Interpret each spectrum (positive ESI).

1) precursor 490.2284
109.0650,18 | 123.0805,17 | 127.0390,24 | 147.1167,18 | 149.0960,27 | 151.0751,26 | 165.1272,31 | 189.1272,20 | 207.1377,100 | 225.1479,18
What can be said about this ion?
Ion C22H36NO11+, likely [M+NH4]+ of C22H32O11; structure open. (p = 0.98). tR 288 s.
Fragment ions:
- 109.0650 C7H9O+
- 123.0805 C8H11O+
- 127.0390 C6H7O3+
- 147.1167 C11H15+
- 149.0960 C10H13O+
- 151.0751 C9H11O2+
- 165.1272 C11H17O+
- 189.1272 C13H17O+
- 207.1377 C13H19O2+
- 225.1479 C13H21O3+

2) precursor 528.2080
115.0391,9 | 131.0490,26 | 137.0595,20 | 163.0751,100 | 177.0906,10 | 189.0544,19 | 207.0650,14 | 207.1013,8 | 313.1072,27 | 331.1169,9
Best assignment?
Ion C24H34NO12+, likely [M+NH4]+ of C24H30O12; structure open. (p = 0.93). tR 263 s.
Fragment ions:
- 115.0391 C5H7O3+
- 131.0490 C9H7O+
- 137.0595 C8H9O2+
- 163.0751 C10H11O2+
- 177.0906 C11H13O2+
- 189.0544 C11H9O3+
- 207.0650 C11H11O4+
- 207.1013 C12H15O3+
- 331.1169 C18H19O6+

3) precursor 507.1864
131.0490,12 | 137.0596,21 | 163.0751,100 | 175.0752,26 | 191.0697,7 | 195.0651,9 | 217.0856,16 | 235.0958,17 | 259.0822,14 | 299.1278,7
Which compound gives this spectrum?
Ion formula C25H31O11+; adduct and structure open. (p = 0.98). tR 268 s.
Fragment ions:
- 131.0490 C9H7O+
- 137.0596 C8H9O2+
- 163.0751 C10H11O2+
- 175.0752 C11H11O2+
- 191.0697 C11H11O3+
- 195.0651 C10H11O4+
- 217.0856 C13H13O3+
- 235.0958 C13H15O4+
- 259.0822 C11H15O7+
- 299.1278 C18H19O4+

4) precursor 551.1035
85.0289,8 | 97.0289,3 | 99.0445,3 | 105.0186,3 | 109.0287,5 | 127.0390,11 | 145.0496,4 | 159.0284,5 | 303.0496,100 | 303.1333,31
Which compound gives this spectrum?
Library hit: Quercetin 3-O-malonylglucoside; C24H22O15; [M+H]+; O=C(O)CC(=O)OCC1OC(Oc2c(-c3ccc(O)c(O)c3)oc3cc(O)cc(O)c3c2=O)C(O)C(O)C1O. Stereochemistry is not determined. Compound class: Phenylpropanoids and polyketides / Flavonoids. tR 309 s.
Fragment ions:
- 85.0289 C4H5O2+
- 97.0289 C5H5O2+
- 99.0445 C5H7O2+
- 105.0186 C3H5O4+
- 109.0287 C6H5O2+
- 127.0390 C6H7O3+
- 145.0496 C6H9O4+
- 159.0284 C6H7O5+
- 303.0496 C15H11O7+

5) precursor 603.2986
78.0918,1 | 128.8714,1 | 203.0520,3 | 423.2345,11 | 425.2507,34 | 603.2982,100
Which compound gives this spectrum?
Ion C27H48NaO13+, likely [M+Na]+ of C27H48O13; structure open. (p = 0.98). tR 271 s.
Structure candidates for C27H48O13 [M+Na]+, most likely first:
- C=CC(C)(CCC=C(C)CCC(OC1OC(CO)C(O)C(O)C1O)C(C)(C)O)OC1OC(CO)C(O)C(O)C1O (in silico), p=0.13
- C=CC(C)(CCC=C(C)CCC(O)C(C)(C)OC1OC(CO)C(O)C(O)C1O)OC1OC(CO)C(O)C(O)C1O (in silico), p=0.05
- something else, p=0.82
Fragment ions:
- 203.0520 C6H12NaO6+
- 423.2345 C21H36NaO7+
- 425.2507 C21H38NaO7+
- 603.2982 C27H48NaO13+ (precursor)

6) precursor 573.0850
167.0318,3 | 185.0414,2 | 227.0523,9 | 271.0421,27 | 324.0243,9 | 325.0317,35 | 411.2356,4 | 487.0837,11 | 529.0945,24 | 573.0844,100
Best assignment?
[M+Na]+ of C24H22O15. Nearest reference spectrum Quercetin 3-O-malonylglucoside, c1(O)cc(O)c2c(=O)c(OC3OC(COC(=O)CC(=O)O)C(O)C(O)C3O)c(-c3ccc(O)c(O)c3)oc2c1; the fit is partial, so an isomer is as likely. Class: Phenylpropanoids and polyketides > Flavonoids. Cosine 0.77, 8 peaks. tR 285 s.
Fragment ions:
- 167.0318 C6H8NaO4+
- 185.0414 C6H10NaO5+
- 227.0523 C8H12NaO6+
- 271.0421 C9H12NaO8+
- 324.0243 C15H9NaO7+•
- 325.0317 C15H10NaO7+
- 487.0837 C21H20NaO12+
- 529.0945 C23H22NaO13+
- 573.0844 C24H22NaO15+ (precursor)

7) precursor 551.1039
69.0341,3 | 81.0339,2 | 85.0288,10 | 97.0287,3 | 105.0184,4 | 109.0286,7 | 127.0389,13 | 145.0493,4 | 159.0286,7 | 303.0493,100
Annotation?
Neutral formula C24H22O15 ([M+H]+); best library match Quercetin 3-O-malonylglucoside, SMILES O=C(O)CC(=O)OCC1OC(Oc2c(-c3ccc(O)c(O)c3)oc3cc(O)cc(O)c3c2=O)C(O)C(O)C1O. Regioisomers cannot be ruled out by MS2. (Phenylpropanoids and polyketides > Flavonoids). tR 280 s.
Fragment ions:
- 69.0341 C4H5O+
- 81.0339 C5H5O+
- 85.0288 C4H5O2+
- 97.0287 C5H5O2+
- 105.0184 C3H5O4+
- 109.0286 C6H5O2+
- 127.0389 C6H7O3+
- 145.0493 C6H9O4+
- 159.0286 C6H7O5+
- 303.0493 C15H11O7+

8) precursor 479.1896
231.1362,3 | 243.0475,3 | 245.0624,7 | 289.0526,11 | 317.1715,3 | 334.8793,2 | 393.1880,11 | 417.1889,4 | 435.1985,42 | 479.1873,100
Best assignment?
Ion C22H32NaO10+, likely [M+Na]+ of C22H32O10; structure open. (p = 0.95). tR 314 s.
Structure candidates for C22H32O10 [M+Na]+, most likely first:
- CC1=CC(=O)CC(C)(C)C1C=CC(C)OC1OC(COC(=O)CC(=O)O)C(O)C(O)C1O (in silico), p=0.16
- something else, p=0.84
Fragment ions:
- 231.1362 C13H20NaO2+
- 243.0475 C8H12NaO7+
- 245.0624 C8H14NaO7+
- 289.0526 C9H14NaO9+
- 317.1715 C17H26NaO4+
- 393.1880 C19H30NaO7+
- 417.1889 C21H30NaO7+
- 435.1985 C21H32NaO8+
- 479.1873 C22H32NaO10+ (precursor)

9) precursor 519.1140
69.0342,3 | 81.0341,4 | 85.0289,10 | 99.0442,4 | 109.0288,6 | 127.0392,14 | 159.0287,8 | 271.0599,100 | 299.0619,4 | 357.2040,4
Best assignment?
Ion C24H23O13+, likely [M+H]+ of C24H22O13; structure open. (p = 0.98). tR 326 s.
Fragment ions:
- 85.0289 C4H5O2+
- 109.0288 C6H5O2+
- 127.0392 C6H7O3+
- 159.0287 C6H7O5+
- 271.0599 C15H11O5+

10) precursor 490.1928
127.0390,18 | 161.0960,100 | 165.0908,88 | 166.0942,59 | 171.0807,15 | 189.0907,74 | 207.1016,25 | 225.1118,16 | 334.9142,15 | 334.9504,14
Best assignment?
Ion C21H32NO12+, likely [M+NH4]+ of C21H28O12; structure open. (p = 0.91). tR 323 s.
Fragment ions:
- 127.0390 C6H7O3+
- 161.0960 C11H13O+
- 165.0908 C10H13O2+
- 171.0807 C12H11O+
- 189.0907 C12H13O2+
- 207.1016 C12H15O3+
- 225.1118 C12H17O4+

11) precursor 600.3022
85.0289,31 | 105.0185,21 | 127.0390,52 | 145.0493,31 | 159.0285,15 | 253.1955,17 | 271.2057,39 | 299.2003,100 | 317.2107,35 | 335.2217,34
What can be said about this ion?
Ion C29H46NO12+, likely [M+NH4]+ of C29H42O12; structure open. (p = 0.97). tR 322 s.
Fragment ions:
- 85.0289 C4H5O2+
- 105.0185 C3H5O4+
- 127.0390 C6H7O3+
- 145.0493 C6H9O4+
- 159.0285 C6H7O5+
- 253.1955 C19H25+
- 271.2057 C19H27O+
- 299.2003 C20H27O2+
- 317.2107 C20H29O3+
- 335.2217 C20H31O4+

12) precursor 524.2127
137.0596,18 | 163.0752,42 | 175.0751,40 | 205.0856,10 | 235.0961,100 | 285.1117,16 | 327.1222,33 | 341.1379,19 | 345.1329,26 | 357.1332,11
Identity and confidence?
Ion C25H34NO11+, likely [M+NH4]+ of C25H30O11; structure open. (p = 0.99). tR 297 s.
Fragment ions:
- 137.0596 C8H9O2+
- 163.0752 C10H11O2+
- 175.0751 C11H11O2+
- 205.0856 C12H13O3+
- 235.0961 C13H15O4+
- 285.1117 C17H17O4+
- 327.1222 C19H19O5+
- 341.1379 C20H21O5+
- 345.1329 C19H21O6+
- 357.1332 C20H21O6+

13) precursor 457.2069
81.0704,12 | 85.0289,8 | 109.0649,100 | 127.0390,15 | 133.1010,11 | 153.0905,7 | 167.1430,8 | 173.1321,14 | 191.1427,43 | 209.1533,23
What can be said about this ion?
Ion formula C22H33O10+; adduct and structure open. (p = 0.99). tR 264 s.
Fragment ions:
- 81.0704 C6H9+
- 85.0289 C4H5O2+
- 109.0649 C7H9O+
- 127.0390 C6H7O3+
- 133.1010 C10H13+
- 153.0905 C9H13O2+
- 167.1430 C11H19O+
- 173.1321 C13H17+
- 191.1427 C13H19O+
- 209.1533 C13H21O2+

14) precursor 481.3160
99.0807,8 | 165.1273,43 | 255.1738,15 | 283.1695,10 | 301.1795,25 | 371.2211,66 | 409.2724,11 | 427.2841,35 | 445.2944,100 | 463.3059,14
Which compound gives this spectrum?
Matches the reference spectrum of Ecdysterone. Formula C27H44O7, ion [M+H]+, structure C1CC2(C)C(C(C)(O)C(O)CCC(C)(C)O)CCC2(O)C2=CC(=O)C3CC(O)C(O)CC3(C)C12. The spectrum does not separate it from CC(C)(O)CCC(O)C(C)(O)C1CCC2(O)C3=C(CCC12C)C1(C)CC(O)C(O)CC1C(=O)C3. (Steroids and steroid derivatives). tR 276 s.
Fragment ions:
- 99.0807 C6H11O+
- 165.1273 C11H17O+
- 427.2841 C27H39O4+
- 445.2944 C27H41O5+
- 463.3059 C27H43O6+

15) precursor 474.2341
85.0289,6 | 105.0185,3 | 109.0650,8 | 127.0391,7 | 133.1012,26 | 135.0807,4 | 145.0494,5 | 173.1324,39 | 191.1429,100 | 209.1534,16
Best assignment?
Ion C22H36NO10+, likely [M+NH4]+ of C22H32O10; structure open. (p = 0.96). tR 320 s.
Fragment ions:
- 85.0289 C4H5O2+
- 109.0650 C7H9O+
- 127.0391 C6H7O3+
- 133.1012 C10H13+
- 145.0494 C6H9O4+
- 173.1324 C13H17+
- 191.1429 C13H19O+
- 209.1534 C13H21O2+

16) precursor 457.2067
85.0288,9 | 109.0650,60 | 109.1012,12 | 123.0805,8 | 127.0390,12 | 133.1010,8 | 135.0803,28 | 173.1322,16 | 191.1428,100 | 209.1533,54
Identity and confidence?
Ion C22H33O10+, likely [M+H]+ of C22H32O10; structure open. (p = 0.90). tR 309 s.
Structure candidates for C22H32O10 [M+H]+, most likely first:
- CC1=CC(=O)CC(C)(C)C1C=CC(C)OC1OC(COC(=O)CC(=O)O)C(O)C(O)C1O (in silico), p=0.08
- CC(=O)C=CC1=C(C)CC(OC2OC(COC(=O)CC(=O)O)C(O)C(O)C2O)CC1(C)C (in silico), p=0.04
- something else, p=0.88
Fragment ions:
- 85.0288 C4H5O2+
- 109.0650 C7H9O+
- 109.1012 C8H13+
- 123.0805 C8H11O+
- 127.0390 C6H7O3+
- 133.1010 C10H13+
- 135.0803 C9H11O+
- 173.1322 C13H17+
- 191.1428 C13H19O+
- 209.1533 C13H21O2+

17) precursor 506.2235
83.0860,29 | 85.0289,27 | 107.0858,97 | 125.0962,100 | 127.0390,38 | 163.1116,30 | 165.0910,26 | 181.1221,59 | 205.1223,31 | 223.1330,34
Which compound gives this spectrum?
Ion C22H36NO12+, likely [M+NH4]+ of C22H32O12; structure open. (p = 0.98). tR 305 s.
Fragment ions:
- 83.0860 C6H11+
- 85.0289 C4H5O2+
- 107.0858 C8H11+
- 125.0962 C8H13O+
- 127.0390 C6H7O3+
- 163.1116 C11H15O+
- 165.0910 C10H13O2+
- 181.1221 C11H17O2+
- 205.1223 C13H17O2+
- 223.1330 C13H19O3+

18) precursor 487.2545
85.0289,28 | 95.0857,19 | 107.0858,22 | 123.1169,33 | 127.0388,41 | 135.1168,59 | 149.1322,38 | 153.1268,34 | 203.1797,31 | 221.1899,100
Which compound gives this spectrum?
Ion formula C24H39O10+; adduct and structure open. (p = 0.94). tR 331 s.
Fragment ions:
- 85.0289 C4H5O2+
- 95.0857 C7H11+
- 107.0858 C8H11+
- 123.1169 C9H15+
- 127.0388 C6H7O3+
- 135.1168 C10H15+
- 149.1322 C11H17+
- 153.1268 C10H17O+
- 203.1797 C15H23+
- 221.1899 C15H25O+

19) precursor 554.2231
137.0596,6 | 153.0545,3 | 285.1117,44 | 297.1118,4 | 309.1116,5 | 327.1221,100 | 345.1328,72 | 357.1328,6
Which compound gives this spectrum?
Ion C26H36NO12+, likely [M+NH4]+ of C26H32O12; structure open. Class: 2-arylbenzofuran flavonoids. (p = 1.00). tR 267 s.
Fragment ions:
- 137.0596 C8H9O2+
- 285.1117 C17H17O4+
- 327.1221 C19H19O5+
- 345.1328 C19H21O6+
- 357.1328 C20H21O6+

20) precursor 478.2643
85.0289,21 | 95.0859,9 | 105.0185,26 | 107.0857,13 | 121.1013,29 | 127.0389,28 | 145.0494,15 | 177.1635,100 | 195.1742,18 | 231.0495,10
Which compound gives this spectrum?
Ion C22H40NO10+, likely [M+NH4]+ of C22H36O10; structure open. (p = 0.98). tR 299 s.
Fragment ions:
- 85.0289 C4H5O2+
- 95.0859 C7H11+
- 105.0185 C3H5O4+
- 107.0857 C8H11+
- 121.1013 C9H13+
- 127.0389 C6H7O3+
- 145.0494 C6H9O4+
- 177.1635 C13H21+
- 195.1742 C13H23O+
- 231.0495 C9H11O7+

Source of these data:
Sample origin: Dryopteris
Acquired on: Orbitrap Fusion
Study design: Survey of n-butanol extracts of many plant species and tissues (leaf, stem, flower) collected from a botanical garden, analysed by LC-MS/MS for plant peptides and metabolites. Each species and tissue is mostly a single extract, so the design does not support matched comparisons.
Material: leaf
Setting: botanical garden, adult live plants
Title: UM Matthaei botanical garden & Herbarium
